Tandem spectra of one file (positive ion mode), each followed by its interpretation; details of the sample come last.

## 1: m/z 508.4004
491.3723|100 C30H51O5+ (NH3 lost)
473.3593|81 C30H49O4+ (H2O + NH3 lost)
455.3532|26 C30H47O3+ (2 H2O + NH3 lost)
377.2689|21 C23H37O4+ (C7H17NO lost)
437.3383|15 C30H45O2+ (H9NO3 lost)
427.3658|14
223.1663|12
341.2497|9
230.2497|9
403.3580|9 C27H47O2+ (C3H7NO3 lost)
437.3599|8 C27H49O4+ (C3H5NO lost)
413.3409|7 C28H45O2+ (C2H9NO3 lost)
375.3295|7
255.1584|6 C14H23O4+
313.2109|6
391.2792|6
187.1524|6
359.2655|6
327.2144|5 C18H31O5+ (C12H23N lost)
291.2296|5
419.3291|5 C30H43O+ (H11NO4 lost)
343.2489|4 C19H35O5+ (C11H19N lost)
Identity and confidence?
Ion formula probably C30H54NO5+. Elutes at 1.2 min.

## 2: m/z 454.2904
454.2911|100 C21H45NO7P+ (precursor)
313.2731|74 C19H37O3+ (C2H8NO4P lost)
436.2823|20 C21H43NO6P+ (H2O lost)
282.2820|5
393.2366|4
What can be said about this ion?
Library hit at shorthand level: LPE 16:0 | C21H44NO7P | [M+H]+. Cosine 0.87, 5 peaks. Elutes at 1.6 min.

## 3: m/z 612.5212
577.4825|100 C36H65O5+ (H2O + NH3 lost)
595.4943|78 C36H67O6+ (NH3 lost)
559.4771|34
612.5188|29 C36H70NO6+ (precursor)
435.3491|12
391.3557|6 C26H47O2+
279.2308|6 C18H31O2+
405.3752|5
375.3684|5
185.1165|3
541.4536|3
Identity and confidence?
The ion is C36H70NO6+. Elutes at 2.1 min.

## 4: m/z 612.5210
577.4826|100 C36H65O5+ (H2O + NH3 lost)
595.4919|73 C36H67O6+ (NH3 lost)
559.4736|41 C36H63O4+ (2 H2O + NH3 lost)
612.5225|36 C36H70NO6+ (precursor)
279.2338|31
435.3499|18
315.2530|15 C18H35O4+
405.3715|14 C27H49O2+
297.2454|12 C21H31N+•
391.3570|10 C26H47O2+
541.4614|6 C36H61O3+ (H9NO3 lost)
375.3633|4 C26H47O+
263.2356|3
185.1174|3
403.3594|3
463.3796|2
523.4547|2
421.3692|2
399.3210|2
281.2483|2
317.2728|2
261.2233|2
What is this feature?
Likely formula C36H66O6 ([M+NH4]+, ion C36H70NO6+). Elutes at 2.6 min.

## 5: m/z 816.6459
816.6365|100
184.0722|13 C5H15NO4P+
798.5784|8
799.6234|5 C46H88O8P+ (NH3 lost)
799.5839|5
799.6627|3
756.5679|2 C43H81O8P+•
133.0886|2
177.1100|1
657.4894|1
780.5190|1
757.4352|1
712.3787|1
648.4027|1
639.5095|1 C38H72O5P+ (C8H19NO3 lost)
125.0014|1
What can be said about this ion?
Level 3: PC 38:1 | C46H90NO8P | [M+H]+. Elutes at 4.0 min.

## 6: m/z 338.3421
338.3426|100 C22H44NO+ (precursor)
321.3152|18 C22H41O+ (NH3 lost)
303.3052|10 C22H39+ (H2O + NH3 lost)
59.0625|3
97.1025|2
69.0712|2
135.1168|2 C10H15+
149.1335|2
83.0858|2 C6H11+
121.1008|2 C9H13+
163.1480|1 C12H19+ (C10H25NO lost)
109.1000|1 C8H13+
57.0720|1
55.0570|1
95.0863|1 C7H11+
254.2487|1 C16H32NO+ (C6H12 lost)
114.0918|1 C6H12NO+
226.2159|1 C14H28NO+ (C8H16 lost)
81.0706|1 C6H9+
123.1166|1 C9H15+
240.2301|1
125.0980|1
Identity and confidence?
The ion is C22H44NO+. Likely class: Fatty Acyls. Elutes at 4.5 min.

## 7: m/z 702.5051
702.5108|100 C38H73NO8P+ (precursor)
184.0725|18 C5H15NO4P+
355.0691|14
445.1246|10
371.1023|10
429.0956|7
644.2944|5
341.0169|5
643.2991|4
281.0479|4
266.9958|2
297.0812|2
519.1477|1
223.0617|1
661.2772|1
207.0294|1 C10H7O5+
685.4193|1
667.1728|1
685.4988|1
429.1209|1
227.1967|1
147.0671|1
Which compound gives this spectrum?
[M+H]+ of PC 30:2, C38H72NO8P (rule-based lipid annotation). Elutes at 4.9 min.

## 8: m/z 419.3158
419.3186|100 C26H43O4+ (precursor)
149.0233|61 C8H5O3+
275.1624|15 C17H23O3+ (C9H20O lost)
127.1495|9
71.0871|7
85.1018|6 C6H13+
293.1734|6 C17H25O4+ (C9H18 lost)
153.0546|4
57.0762|4
167.0343|3 C8H7O4+
121.0333|2
What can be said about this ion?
C26H42O4, [M+H]+: Bis(3,5,5-trimethylhexyl) phthalate or an isomer (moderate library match). CC(CCOC(=O)c1ccccc1C(=O)OCCC(C)CC(C)(C)C)CC(C)(C)C. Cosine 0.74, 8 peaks. Elutes at 5.0 min.

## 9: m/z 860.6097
842.6026|100 C46H84NO12+ (H2O lost)
518.4962|96
413.2687|43 C26H37O4+
414.2737|39 C26H38O4+•
802.5340|19 C42H76NO13+ (C4H10 lost)
536.5056|17 C34H66NO3+
262.2520|16 C18H32N+
264.2695|9 C18H34N+
842.5507|9
500.4826|8 C34H62NO+
800.4832|7
802.5695|6 C43H80NO12+ (C3H6O lost)
802.5989|6 C44H84NO11+ (C2H2O2 lost)
470.3534|6
469.3486|5 C34H45O+
536.4789|5
469.3299|4 C30H45O4+
680.5455|4
301.1414|3
778.5181|3
725.5306|3
414.2472|3
What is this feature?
Likely formula C46H85NO13 ([M+H]+, ion C46H86NO13+). Elutes at 5.4 min.

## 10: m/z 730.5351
184.0728|100 C5H15NO4P+
185.0758|37
712.5853|12
728.2632|7
124.9995|4 C2H6O4P+
Best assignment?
phosphatidylcholine; PC 32:2; C40H76NO8P; [M+H]+. Elutes at 6.0 min.

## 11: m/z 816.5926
816.5930|100 C48H83NO7P+ (precursor)
184.0734|15 C5H15NO4P+
758.5701|14
756.5551|1
550.3287|1 C30H49NO6P+
757.5130|1 C45H74O7P+ (C3H9N lost)
What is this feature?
Likely formula C48H82NO7P ([M+H]+, ion C48H83NO7P+). Likely class: Glycerophospholipids. Elutes at 6.5 min.

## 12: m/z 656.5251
656.5270|100 C41H70NO5+ (precursor)
621.4892|61 C41H65O4+ (H2O + NH3 lost)
337.2746|57 C21H37O3+
639.4985|48 C41H67O5+ (NH3 lost)
335.2560|17 C21H35O3+
285.2213|13 C20H29O+
267.2138|12
359.2567|11 C23H35O3+
201.1616|7
287.2344|7
361.2713|6 C23H37O3+
339.2693|5 C24H35O+
135.1172|4 C10H15+
185.1322|4 C14H17+
359.2870|3
227.1753|3
591.3708|2
175.1497|2
203.1787|2
177.1695|2
147.1169|2
621.5944|2
Annotation?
[M+NH4]+ of DG 38:7, C41H66O5 (rule-based lipid annotation). Elutes at 6.8 min.

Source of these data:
Run type: pooled QC
Method: reversed-phase LC-MS QTOF positive mode
Dataset: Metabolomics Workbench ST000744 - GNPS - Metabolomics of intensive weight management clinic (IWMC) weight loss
